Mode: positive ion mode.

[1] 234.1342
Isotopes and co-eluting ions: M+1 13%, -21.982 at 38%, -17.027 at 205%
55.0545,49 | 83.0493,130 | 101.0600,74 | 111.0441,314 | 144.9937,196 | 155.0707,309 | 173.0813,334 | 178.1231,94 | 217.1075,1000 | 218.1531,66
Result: Composition C10H20NO5+; not identified further. (p = 1.00). tR 778 s. Energy setting: 40.

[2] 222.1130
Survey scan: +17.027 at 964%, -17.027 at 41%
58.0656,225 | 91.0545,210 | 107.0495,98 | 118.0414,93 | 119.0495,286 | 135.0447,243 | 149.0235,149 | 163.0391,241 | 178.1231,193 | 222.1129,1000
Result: Likely formula C12H16NO3 ([M]+, ion C12H16NO3+). (p = 0.76). tR 775 s. Energy setting: 40.
Possible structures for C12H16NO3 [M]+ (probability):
  0.20 C[N+](C)(C)CC(=O)c1ccc(C(=O)O)cc1 (in silico)
  0.80 other

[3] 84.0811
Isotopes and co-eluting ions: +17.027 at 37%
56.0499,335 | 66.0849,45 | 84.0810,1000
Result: Composition C5H10N+; not identified further. Possibly formed in the source. (p = 0.96). tR 789 s. Energy setting: 40.

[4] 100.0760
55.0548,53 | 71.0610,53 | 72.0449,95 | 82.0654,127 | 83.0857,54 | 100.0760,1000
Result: Peaks explained: 82.0654 C5H8N+, 72.0449 C3H6NO+, 55.0548 C4H7+. Composition C5H10NO+; not identified further. (p = 0.99). tR 775 s. Energy setting: 40.
Possible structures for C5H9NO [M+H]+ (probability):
  0.26 Cyclopentan-1-one oxime, ON=C1CCCC1
  0.05 1-azabicyclo[3.1.0]hexan-5-ol, OC12CCCN1C2
  0.69 other

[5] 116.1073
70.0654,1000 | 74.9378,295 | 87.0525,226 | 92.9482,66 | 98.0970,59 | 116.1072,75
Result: Fragment formulas: 98.0970 C6H12N+, 70.0654 C4H8N+. Composition C6H14NO+; not identified further. (p = 1.00). tR 784 s. Energy setting: 40.

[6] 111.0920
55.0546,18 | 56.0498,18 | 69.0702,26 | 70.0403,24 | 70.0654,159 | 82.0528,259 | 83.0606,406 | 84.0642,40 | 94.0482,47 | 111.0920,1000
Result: Composition C6H11N2+; not identified further. (p = 1.00). tR 781 s. Energy setting: 40.

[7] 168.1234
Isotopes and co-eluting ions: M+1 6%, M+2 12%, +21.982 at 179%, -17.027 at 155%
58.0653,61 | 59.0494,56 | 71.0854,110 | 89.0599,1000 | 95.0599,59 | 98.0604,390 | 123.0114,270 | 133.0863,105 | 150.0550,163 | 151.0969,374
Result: Composition C6H18NO4+; not identified further. Likely class: Organooxygen compounds. (p = 1.00). tR 778 s. Energy setting: 40.

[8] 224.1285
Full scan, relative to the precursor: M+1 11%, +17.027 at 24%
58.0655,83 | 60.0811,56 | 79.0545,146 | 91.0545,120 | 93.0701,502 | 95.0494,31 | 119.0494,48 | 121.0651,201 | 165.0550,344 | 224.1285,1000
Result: Composition C12H18NO3+; not identified further. (p = 1.00). tR 780 s. Energy setting: 40.
Possible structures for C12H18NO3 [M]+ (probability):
  0.10 tyrosine betaine, C[N+](C)(C)C(Cc1ccc(O)cc1)C(=O)O
  0.05 C[N+](C)(C)CC(OC(=O)O)c1ccccc1 (in silico)
  0.85 other

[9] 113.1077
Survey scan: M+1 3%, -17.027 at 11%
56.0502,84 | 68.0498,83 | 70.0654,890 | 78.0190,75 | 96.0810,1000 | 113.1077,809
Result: Fragment formulas: 96.0810 C6H10N+, 70.0654 C4H8N+, 68.0498 C4H6N+, 56.0502 C3H6N+. Composition C6H13N2+; not identified further. (p = 1.00). tR 792 s. Energy setting: 40.

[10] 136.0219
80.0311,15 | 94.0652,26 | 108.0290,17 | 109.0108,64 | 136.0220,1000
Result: Composition C7H6NS+; not identified further. (p = 0.96). tR 787 s. Energy setting: 40.

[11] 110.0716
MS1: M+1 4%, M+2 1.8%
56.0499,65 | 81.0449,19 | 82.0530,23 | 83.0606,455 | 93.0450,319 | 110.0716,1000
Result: Composition C5H8N3+; not identified further. Possibly formed in the source. (p = 1.00). tR 783 s. Energy setting: 40.

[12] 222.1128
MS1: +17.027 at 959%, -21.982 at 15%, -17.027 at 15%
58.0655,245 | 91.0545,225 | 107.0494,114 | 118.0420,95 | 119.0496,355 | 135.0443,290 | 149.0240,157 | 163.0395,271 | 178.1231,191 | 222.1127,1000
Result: Likely formula C12H16NO3 ([M]+, ion C12H16NO3+). (p = 0.76). tR 787 s. Energy setting: 40.
Possible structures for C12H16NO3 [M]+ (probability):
  0.20 C[N+](C)(C)CC(=O)c1ccc(C(=O)O)cc1 (in silico)
  0.80 other

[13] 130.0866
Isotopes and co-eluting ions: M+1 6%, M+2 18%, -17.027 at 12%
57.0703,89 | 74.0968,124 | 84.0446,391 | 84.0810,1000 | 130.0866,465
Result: Composition C6H12NO2+; not identified further. Possibly formed in the source. (p = 1.00). tR 779 s. Energy setting: 40.

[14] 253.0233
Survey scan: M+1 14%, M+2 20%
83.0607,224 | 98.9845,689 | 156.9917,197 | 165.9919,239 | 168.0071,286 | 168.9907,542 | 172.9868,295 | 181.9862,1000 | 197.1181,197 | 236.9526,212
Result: Unassigned. tR 780 s. Energy setting: 40.

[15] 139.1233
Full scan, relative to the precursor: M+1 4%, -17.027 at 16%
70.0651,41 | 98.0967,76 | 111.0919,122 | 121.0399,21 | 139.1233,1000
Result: Composition C8H15N2+; not identified further. (p = 1.00). tR 774 s. Energy setting: 40.

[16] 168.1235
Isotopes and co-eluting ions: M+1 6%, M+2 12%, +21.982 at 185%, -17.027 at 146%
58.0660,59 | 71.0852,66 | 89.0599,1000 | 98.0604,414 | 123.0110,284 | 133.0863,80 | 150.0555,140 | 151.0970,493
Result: Composition C6H18NO4+; not identified further. Likely class: Organooxygen compounds. (p = 1.00). tR 789 s. Energy setting: 40.

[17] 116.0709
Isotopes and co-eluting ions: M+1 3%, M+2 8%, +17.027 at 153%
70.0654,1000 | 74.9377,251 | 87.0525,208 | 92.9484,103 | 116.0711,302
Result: Composition C5H10NO2+; not identified further. Likely class: Carboxylic acids and derivatives. Possibly formed in the source. (p = 1.00). tR 784 s. Energy setting: 40.

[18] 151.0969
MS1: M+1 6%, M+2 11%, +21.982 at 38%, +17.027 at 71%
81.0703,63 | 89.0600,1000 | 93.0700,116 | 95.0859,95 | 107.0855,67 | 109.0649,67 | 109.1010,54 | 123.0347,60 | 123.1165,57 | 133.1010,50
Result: Likely formula C6H14O4 ([M+H]+, ion C6H15O4+). Likely class: Organooxygen compounds. (p = 0.99). tR 775 s. Energy setting: 40.
Possible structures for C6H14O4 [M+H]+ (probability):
  0.51 Triethylene glycol, OCCOCCOCCO
  0.49 other

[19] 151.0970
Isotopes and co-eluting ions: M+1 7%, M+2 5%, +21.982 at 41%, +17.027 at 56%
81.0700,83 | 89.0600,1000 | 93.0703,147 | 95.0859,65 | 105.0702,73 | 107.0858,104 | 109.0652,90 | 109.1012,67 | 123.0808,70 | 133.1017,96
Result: Likely formula C6H14O4 ([M+H]+, ion C6H15O4+). (p = 1.00). tR 785 s. Energy setting: 40.
Possible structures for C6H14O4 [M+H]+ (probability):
  0.52 Triethylene glycol, OCCOCCOCCO
  0.48 other

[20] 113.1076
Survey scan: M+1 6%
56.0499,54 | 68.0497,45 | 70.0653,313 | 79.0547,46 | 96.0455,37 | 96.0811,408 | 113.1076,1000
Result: Fragment formulas: 96.0811 C6H10N+, 70.0653 C4H8N+, 56.0499 C3H6N+. Composition C6H13N2+; not identified further. (p = 1.00). tR 781 s. Energy setting: 40.

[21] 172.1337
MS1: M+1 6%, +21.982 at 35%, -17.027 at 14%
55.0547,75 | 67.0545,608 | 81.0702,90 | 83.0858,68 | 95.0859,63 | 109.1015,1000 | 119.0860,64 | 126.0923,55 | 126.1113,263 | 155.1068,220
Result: Main product ions: 155.1068 C9H15O2+, 109.1015 C8H13+, 81.0702 C6H9+, 67.0545 C5H7+. Composition C9H18NO2+; not identified further. (p = 1.00). tR 791 s. Energy setting: 40.

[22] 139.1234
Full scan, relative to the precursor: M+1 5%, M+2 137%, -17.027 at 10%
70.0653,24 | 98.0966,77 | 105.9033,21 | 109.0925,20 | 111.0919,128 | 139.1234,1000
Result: Composition C8H15N2+; not identified further. (p = 0.99). tR 785 s. Energy setting: 40.

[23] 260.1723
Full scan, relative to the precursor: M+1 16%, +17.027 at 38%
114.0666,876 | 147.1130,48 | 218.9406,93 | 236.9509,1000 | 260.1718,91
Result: Unassigned. tR 785 s. Energy setting: 40.

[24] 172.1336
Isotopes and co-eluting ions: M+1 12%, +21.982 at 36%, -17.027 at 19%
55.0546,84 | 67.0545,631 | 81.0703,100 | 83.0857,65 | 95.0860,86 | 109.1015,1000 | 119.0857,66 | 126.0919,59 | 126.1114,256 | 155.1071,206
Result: Composition C9H18NO2+; not identified further. (p = 1.00). tR 780 s. Energy setting: 40.

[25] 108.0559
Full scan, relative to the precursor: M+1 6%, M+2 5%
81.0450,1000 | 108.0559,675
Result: Likely formula C5H5N3 ([M+H]+, ion C5H6N3+). (p = 0.99). tR 787 s. Energy setting: 40.

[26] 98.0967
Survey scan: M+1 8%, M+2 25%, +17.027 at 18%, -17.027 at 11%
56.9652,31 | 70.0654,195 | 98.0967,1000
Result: Composition C6H12N+; not identified further. (p = 0.98). tR 786 s. Energy setting: 40.

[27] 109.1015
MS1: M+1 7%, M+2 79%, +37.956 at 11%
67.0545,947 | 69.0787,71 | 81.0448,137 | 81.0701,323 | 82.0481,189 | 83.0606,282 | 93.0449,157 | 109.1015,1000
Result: Composition C8H13+; not identified further. (p = 1.00). tR 785 s. Energy setting: 40.

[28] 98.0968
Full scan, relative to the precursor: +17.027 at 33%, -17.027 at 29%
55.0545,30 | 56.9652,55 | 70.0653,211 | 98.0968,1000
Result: Composition C6H12N+; not identified further. (p = 0.98). tR 775 s. Energy setting: 40.

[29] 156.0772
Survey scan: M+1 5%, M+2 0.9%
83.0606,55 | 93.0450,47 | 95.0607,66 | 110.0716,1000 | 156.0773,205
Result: Peaks explained: 110.0716 C5H8N3+, 95.0607 C5H7N2+, 93.0450 C5H5N2+, 83.0606 C4H7N2+. Neutral formula C6H9N3O2 ([M+H]+); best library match histidine, SMILES C(=O)(O)C(N)Cc1cnc[nH]1. Class: Carboxylic acids and derivatives. tR 785 s. Energy setting: 40.

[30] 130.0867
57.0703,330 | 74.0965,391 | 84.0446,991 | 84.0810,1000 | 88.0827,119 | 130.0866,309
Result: Composition C6H12NO2+; not identified further. Possibly formed in the source. (p = 1.00). tR 790 s. Energy setting: 40.

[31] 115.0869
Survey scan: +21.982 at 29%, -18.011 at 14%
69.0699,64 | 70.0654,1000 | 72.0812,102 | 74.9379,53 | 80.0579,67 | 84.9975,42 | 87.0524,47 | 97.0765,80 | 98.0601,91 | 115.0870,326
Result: Composition C5H11N2O+; not identified further. (p = 1.00). tR 780 s. Energy setting: 40.
Possible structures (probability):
  0.18 3-aminopiperidin-2-one, NC1CCCNC1=O as [M+H]+
  0.18 Ornithine, NCCCC(N)C(=O)O as [M+H-H2O]+
  0.07 prolinamide, NC(=O)C1CCCN1 as [M+H]+
  0.57 other

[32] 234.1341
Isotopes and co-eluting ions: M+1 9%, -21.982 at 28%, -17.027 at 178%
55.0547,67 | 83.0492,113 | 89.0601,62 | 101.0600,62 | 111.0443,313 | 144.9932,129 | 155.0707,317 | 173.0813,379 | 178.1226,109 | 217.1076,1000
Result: Assigned ions: 217.1076 C10H17O5+, 173.0813 C8H13O4+, 155.0707 C8H11O3+. Composition C10H20NO5+; not identified further. (p = 1.00). tR 788 s. Energy setting: 40.

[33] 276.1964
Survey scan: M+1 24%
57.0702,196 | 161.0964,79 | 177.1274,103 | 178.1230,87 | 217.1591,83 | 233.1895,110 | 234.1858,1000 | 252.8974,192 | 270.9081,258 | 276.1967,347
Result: Composition C17H26NO2+; not identified further. (p = 0.93). tR 781 s. Energy setting: 40.
Possible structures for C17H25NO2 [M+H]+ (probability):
  0.10 CC(C)(C)c1cc(C2CC(=O)N2)cc(C(C)(C)C)c1O (in silico)
  0.03 3-(3,5-ditert-butyl-2-hydroxyphenyl)prop-2-enamide, CC(C)(C)c1cc(C=CC(N)=O)c(O)c(C(C)(C)C)c1
  0.87 other

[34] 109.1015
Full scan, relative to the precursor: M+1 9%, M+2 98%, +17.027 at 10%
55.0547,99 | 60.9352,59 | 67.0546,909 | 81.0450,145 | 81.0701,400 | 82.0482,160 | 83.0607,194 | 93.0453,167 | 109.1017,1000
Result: Composition C8H13+; not identified further. (p = 1.00). tR 774 s. Energy setting: 40.

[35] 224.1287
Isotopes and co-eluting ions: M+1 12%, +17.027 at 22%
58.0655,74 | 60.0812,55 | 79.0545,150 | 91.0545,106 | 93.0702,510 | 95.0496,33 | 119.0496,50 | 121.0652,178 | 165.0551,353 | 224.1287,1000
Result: Composition C12H18NO3+; not identified further. (p = 1.00). tR 791 s. Energy setting: 40.
Possible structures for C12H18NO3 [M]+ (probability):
  0.10 tyrosine betaine, C[N+](C)(C)C(Cc1ccc(O)cc1)C(=O)O
  0.05 C[N+](C)(C)CC(OC(=O)O)c1ccccc1 (in silico)
  0.85 other

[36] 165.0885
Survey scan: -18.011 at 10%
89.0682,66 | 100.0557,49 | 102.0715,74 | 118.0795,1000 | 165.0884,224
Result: Unknown. tR 778 s. Energy setting: 40.

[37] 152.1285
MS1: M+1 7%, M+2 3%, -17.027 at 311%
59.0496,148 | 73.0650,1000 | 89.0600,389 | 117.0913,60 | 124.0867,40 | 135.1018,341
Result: Peaks explained: 135.1018 C6H15O3+, 89.0600 C4H9O2+, 73.0650 C4H9O+, 59.0496 C3H7O+. Likely formula C6H14O3 ([M+NH4]+, ion C6H18NO3+). Likely class: Organooxygen compounds. (p = 0.97). tR 782 s. Energy setting: 40.
Possible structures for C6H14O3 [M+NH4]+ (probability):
  0.60 2-(2-Ethoxyethoxy)ethanol, CCOCCOCCO
  0.40 other

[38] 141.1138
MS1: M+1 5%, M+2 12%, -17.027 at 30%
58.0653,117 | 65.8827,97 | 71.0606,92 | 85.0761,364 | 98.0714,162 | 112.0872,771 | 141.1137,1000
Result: Neutral formula C6H12N4 ([M+H]+); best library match Methenamine, SMILES C1N2CN3CN1CN(C2)C3. Belongs to Organoheterocyclic compounds / Triazinanes. tR 775 s. Energy setting: 40.

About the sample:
MS platform: Thermo Q Exactive HF-X Orbitrap
Study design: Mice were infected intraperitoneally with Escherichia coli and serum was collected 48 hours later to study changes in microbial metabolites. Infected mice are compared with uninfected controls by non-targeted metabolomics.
Method: positive ion data-dependent MS/MS
Run type: pooled QC
Sample: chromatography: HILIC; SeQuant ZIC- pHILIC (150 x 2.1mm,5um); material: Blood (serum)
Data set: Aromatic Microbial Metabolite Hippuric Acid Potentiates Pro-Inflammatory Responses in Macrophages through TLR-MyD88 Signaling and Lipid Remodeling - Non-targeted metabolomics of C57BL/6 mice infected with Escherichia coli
